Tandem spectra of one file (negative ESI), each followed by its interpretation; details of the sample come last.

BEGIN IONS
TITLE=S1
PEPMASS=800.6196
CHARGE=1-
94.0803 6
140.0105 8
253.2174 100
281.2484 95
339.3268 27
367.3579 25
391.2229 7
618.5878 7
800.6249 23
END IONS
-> Lipid: PE 40:1 (C45H88NO8P, [M-H]-). Sum composition; the individual chains are not resolved. Observed at 13.3 min. Collision energy 25.
Peak formulas, by exact mass: m/z 253.2174 C16H29O2-; m/z 281.2484 C18H33O2-; m/z 339.3268 C22H43O2-; m/z 367.3579 C24H47O2-; m/z 800.6249 C45H87NO8P- (precursor)

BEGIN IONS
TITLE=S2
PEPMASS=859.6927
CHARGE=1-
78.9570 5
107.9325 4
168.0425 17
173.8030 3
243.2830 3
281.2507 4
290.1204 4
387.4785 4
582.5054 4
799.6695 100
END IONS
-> Lipid: SM 42:1;O2 (C47H95N2O6P, [M+HCOO]-). Observed at 13.2 min. Collision energy 25.
Peak formulas, by exact mass: m/z 168.0425 C4H11NO4P-; m/z 799.6695 C46H92N2O6P-

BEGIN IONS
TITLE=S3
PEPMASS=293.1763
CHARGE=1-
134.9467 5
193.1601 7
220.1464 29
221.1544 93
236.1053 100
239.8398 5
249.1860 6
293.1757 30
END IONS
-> Composition C17H25O4-; not identified further. Observed at 13.2 min. Collision energy 25.
Peak formulas, by exact mass: m/z 193.1601 C13H21O-; m/z 220.1464 C14H20O2-•; m/z 221.1544 C14H21O2-; m/z 236.1053 C13H16O4-•; m/z 249.1860 C16H25O2-; m/z 293.1757 C17H25O4- (precursor)

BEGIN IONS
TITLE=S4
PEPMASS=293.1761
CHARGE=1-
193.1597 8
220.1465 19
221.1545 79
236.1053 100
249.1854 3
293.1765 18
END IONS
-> Composition C17H25O4-; not identified further. Observed at 13.1 min. Collision energy 25.
Peak formulas, by exact mass: m/z 193.1597 C13H21O-; m/z 220.1465 C14H20O2-•; m/z 221.1545 C14H21O2-; m/z 236.1053 C13H16O4-•; m/z 293.1765 C17H25O4- (precursor)

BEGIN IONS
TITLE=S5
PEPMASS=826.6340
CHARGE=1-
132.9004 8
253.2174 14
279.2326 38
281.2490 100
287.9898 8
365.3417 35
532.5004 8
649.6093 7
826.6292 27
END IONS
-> C47H89NO8P-; most likely C47H90NO8P as [M-H]-. No structure assigned. Likely class: Glycerophospholipids. Observed at 13.2 min. Collision energy 25.
Peak formulas, by exact mass: m/z 253.2174 C16H29O2-; m/z 279.2326 C18H31O2-; m/z 281.2490 C18H33O2-; m/z 365.3417 C24H45O2-; m/z 826.6292 C47H89NO8P- (precursor)

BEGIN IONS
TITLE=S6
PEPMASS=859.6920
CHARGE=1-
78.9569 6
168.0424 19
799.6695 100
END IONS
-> Level 3: SM 42:1;O2 | C47H95N2O6P | [M+HCOO]-. Observed at 12.9 min. Collision energy 25.
Peak formulas, by exact mass: m/z 168.0424 C4H11NO4P-; m/z 799.6695 C46H92N2O6P-

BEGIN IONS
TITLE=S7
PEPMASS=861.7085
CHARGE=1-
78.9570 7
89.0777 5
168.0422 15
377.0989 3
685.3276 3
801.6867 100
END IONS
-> Fragments are those of a sphingomyelin. Mass fits SM 42:0;O2, C47H97N2O6P, as [M+HCOO]-. Sum composition; the individual chains are not resolved. Observed at 13.3 min. Collision energy 25.
Peak formulas, by exact mass: m/z 168.0422 C4H11NO4P-; m/z 801.6867 C46H94N2O6P-

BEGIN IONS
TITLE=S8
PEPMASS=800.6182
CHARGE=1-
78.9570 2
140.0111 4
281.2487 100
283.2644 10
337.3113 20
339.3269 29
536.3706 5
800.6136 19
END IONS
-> phosphatidylethanolamine; PE 40:1; C45H88NO8P; [M-H]-. Sum composition; the individual chains are not resolved. Observed at 13.0 min. Collision energy 25.
Peak formulas, by exact mass: m/z 281.2487 C18H33O2-; m/z 283.2644 C18H35O2-; m/z 337.3113 C22H41O2-; m/z 339.3269 C22H43O2-; m/z 536.3706 C27H55NO7P-; m/z 800.6136 C45H87NO8P- (precursor)

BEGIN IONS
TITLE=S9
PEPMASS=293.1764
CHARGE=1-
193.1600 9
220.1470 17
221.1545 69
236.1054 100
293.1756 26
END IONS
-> C17H25O4-; most likely C17H26O4 as [M-H]-. No structure assigned. Observed at 13.3 min. Collision energy 25.
Peak formulas, by exact mass: m/z 193.1600 C13H21O-; m/z 220.1470 C14H20O2-•; m/z 221.1545 C14H21O2-; m/z 236.1054 C13H16O4-•; m/z 293.1756 C17H25O4- (precursor)
Structure candidates for C17H26O4 [M-H]-, most likely first: CC(C)(C)C1=CC(O)(CCC(=O)O)C=C(C(C)(C)C)C1=O 37%; CCOC(=O)C1=CC(O)(C(C)(C)C)C(=O)C(C(C)(C)C)=C1 4%; (3,5-ditert-butyl-4-hydroxyphenyl) 3-hydroxypropanoate, CC(C)(C)c1cc(OC(=O)CCO)cc(C(C)(C)C)c1O 4%; not listed 55%

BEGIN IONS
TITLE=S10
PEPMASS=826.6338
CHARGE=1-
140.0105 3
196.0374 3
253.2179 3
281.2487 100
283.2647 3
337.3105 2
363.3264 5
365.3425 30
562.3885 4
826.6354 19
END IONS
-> Fragments are those of a phosphatidylethanolamine. Mass fits PE 18:1_24:1, C47H90NO8P, as [M-H]-. Double-bond positions are not determined. Observed at 13.1 min. Collision energy 25.
Peak formulas, by exact mass: m/z 281.2487 C18H33O2-; m/z 363.3264 C24H43O2-; m/z 365.3425 C24H45O2-; m/z 826.6354 C47H89NO8P- (precursor)

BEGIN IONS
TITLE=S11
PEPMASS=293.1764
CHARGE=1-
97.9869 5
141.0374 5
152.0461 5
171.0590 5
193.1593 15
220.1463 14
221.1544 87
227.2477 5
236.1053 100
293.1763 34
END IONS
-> C17H25O4-; most likely C17H26O4 as [M-H]-. No structure assigned. Observed at 13.4 min. Collision energy 25.
Peak formulas, by exact mass: m/z 193.1593 C13H21O-; m/z 220.1463 C14H20O2-•; m/z 221.1544 C14H21O2-; m/z 236.1053 C13H16O4-•; m/z 293.1763 C17H25O4- (precursor)
Structure candidates for C17H26O4 [M-H]-, most likely first: CC(C)(C)C1=CC(O)(CCC(=O)O)C=C(C(C)(C)C)C1=O 36%; CCOC(=O)C1=CC(O)(C(C)(C)C)C(=O)C(C(C)(C)C)=C1 4%; (3,5-ditert-butyl-4-hydroxyphenyl) 3-hydroxypropanoate, CC(C)(C)c1cc(OC(=O)CCO)cc(C(C)(C)C)c1O 4%; not listed 56%

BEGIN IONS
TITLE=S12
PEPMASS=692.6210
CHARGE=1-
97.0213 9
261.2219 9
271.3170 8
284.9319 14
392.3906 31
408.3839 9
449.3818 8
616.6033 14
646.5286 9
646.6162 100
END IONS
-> Composition C43H82NO5-; not identified further. Observed at 13.2 min. Collision energy 25.
Peak formulas, by exact mass: m/z 261.2219 C18H29O-; m/z 392.3906 C26H50NO-; m/z 408.3839 C26H50NO2-; m/z 616.6033 C41H78NO2-; m/z 646.6162 C42H80NO3-

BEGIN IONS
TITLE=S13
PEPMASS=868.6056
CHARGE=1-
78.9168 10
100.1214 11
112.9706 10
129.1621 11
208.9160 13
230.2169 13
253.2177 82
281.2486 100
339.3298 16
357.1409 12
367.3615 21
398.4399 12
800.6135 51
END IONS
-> [M-H+HCOONa]- of PE 40:1, C45H88NO8P. This ion alone may not settle the call. Observed at 13.2 min. Collision energy 25.
Peak formulas, by exact mass: m/z 253.2177 C16H29O2-; m/z 281.2486 C18H33O2-

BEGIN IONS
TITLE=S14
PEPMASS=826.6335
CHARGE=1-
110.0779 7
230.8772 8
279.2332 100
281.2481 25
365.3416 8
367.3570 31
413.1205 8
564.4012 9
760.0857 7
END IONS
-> C47H89NO8P-; most likely C47H90NO8P as [M-H]-. No structure assigned. Likely class: Glycerophospholipids. Observed at 13.4 min. Collision energy 25.
Peak formulas, by exact mass: m/z 279.2332 C18H31O2-; m/z 281.2481 C18H33O2-; m/z 365.3416 C24H45O2-

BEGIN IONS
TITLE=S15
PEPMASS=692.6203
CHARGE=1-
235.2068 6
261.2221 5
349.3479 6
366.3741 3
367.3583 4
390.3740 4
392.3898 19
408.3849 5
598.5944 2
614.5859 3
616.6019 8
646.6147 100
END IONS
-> Composition C43H82NO5-; not identified further. Observed at 13.1 min. Collision energy 25.
Peak formulas, by exact mass: m/z 235.2068 C16H27O-; m/z 261.2221 C18H29O-; m/z 349.3479 C24H45O-; m/z 367.3583 C24H47O2-; m/z 390.3740 C26H48NO-; m/z 392.3898 C26H50NO-; m/z 408.3849 C26H50NO2-; m/z 646.6147 C42H80NO3-

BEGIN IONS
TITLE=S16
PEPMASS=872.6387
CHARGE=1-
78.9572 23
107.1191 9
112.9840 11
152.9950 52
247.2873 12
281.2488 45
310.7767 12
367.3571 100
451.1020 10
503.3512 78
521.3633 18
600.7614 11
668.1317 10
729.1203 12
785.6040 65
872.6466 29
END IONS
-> Composition C48H91NO10P-; not identified further. Likely class: Glycerophospholipids. Observed at 13.0 min. Collision energy 25.
Peak formulas, by exact mass: m/z 152.9950 C3H6O5P-; m/z 281.2488 C18H33O2-; m/z 367.3571 C24H47O2-; m/z 503.3512 C27H52O6P-; m/z 521.3633 C30H52NO4P-•; m/z 872.6466 C48H91NO10P- (precursor)

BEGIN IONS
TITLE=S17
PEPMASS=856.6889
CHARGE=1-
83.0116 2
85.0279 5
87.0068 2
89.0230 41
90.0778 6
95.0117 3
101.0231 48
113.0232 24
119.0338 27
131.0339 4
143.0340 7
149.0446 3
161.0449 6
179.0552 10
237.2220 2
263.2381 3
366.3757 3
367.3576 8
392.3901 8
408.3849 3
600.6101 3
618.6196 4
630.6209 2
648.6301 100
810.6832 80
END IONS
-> Composition C49H94NO10-; not identified further. Observed at 13.0 min. Collision energy 25.
Peak formulas, by exact mass: m/z 161.0449 C6H9O5-; m/z 179.0552 C6H11O6-; m/z 367.3576 C24H47O2-; m/z 392.3901 C26H50NO-; m/z 648.6301 C42H82NO3-; m/z 810.6832 C48H92NO8-

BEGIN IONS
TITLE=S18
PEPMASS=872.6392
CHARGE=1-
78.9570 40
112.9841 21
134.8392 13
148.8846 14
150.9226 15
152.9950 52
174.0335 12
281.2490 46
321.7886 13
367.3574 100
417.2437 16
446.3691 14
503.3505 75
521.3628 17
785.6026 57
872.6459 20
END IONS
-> phosphatidylserine; PS 18:1_24:0; C48H92NO10P; [M-H]-. Double-bond positions are not determined. Observed at 13.1 min. Collision energy 25.
Peak formulas, by exact mass: m/z 152.9950 C3H6O5P-; m/z 174.0335 C6H9NO3P-; m/z 281.2490 C18H33O2-; m/z 367.3574 C24H47O2-; m/z 417.2437 C28H33O3-; m/z 503.3505 C27H52O6P-; m/z 521.3628 C30H52NO4P-•; m/z 872.6459 C48H91NO10P- (precursor)

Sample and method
Sample origin: Homo sapiens
Instrument: Thermo Q Exactive Orbitrap
Study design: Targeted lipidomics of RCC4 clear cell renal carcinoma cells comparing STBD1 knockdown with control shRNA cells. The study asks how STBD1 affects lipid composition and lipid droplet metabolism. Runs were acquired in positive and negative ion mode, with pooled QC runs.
Genotype: STBD1 knockdown (shSTBD1)
Medium: DMEM with 10% fetal bovine serum
Strain: RCC4
Material: renal cancer cells
Method: negative ion mode
Extract: methanol-chloroform lipid extraction
Study: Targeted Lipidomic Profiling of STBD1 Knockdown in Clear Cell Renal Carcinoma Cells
